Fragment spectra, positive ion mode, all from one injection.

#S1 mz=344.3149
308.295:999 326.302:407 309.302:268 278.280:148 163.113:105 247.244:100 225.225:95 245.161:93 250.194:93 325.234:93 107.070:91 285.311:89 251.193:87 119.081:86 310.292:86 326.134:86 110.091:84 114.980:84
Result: Ion formula C20H42NO3+; adduct and structure open. It comes off at 324 s.
Peak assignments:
  107.070 = C4H11O3+
  163.113 = C11H15O+
  247.244 = C18H31+ (loss of C2H11NO3)
  308.295 = C20H38NO+ (loss of 2 H2O)
  326.302 = C20H40NO2+ (loss of H2O)

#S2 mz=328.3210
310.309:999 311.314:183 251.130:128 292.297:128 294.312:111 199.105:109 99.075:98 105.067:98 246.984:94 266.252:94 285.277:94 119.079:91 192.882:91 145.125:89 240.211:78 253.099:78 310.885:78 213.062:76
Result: Ion formula C20H42NO2+; adduct and structure open. It comes off at 367 s.
Peak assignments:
  285.277 = C18H37O2+ (loss of C2H5N)
  310.309 = C20H40NO+ (loss of H2O)

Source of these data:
Species: Homo sapiens
Mass spectrometer: maXis
Preparation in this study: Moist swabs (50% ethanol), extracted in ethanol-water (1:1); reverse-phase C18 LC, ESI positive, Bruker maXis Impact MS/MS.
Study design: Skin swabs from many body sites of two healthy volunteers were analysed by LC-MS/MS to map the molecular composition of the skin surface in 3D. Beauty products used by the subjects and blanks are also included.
Sample: material: skin swab; extract: ethanol-water (1:1); method: electrospray ionization (positive), C18 reverse phase, maXis Impact; clinical group: healthy
Project: 3D molecular analysis of skin surface -man -Woman. MS/MS Data
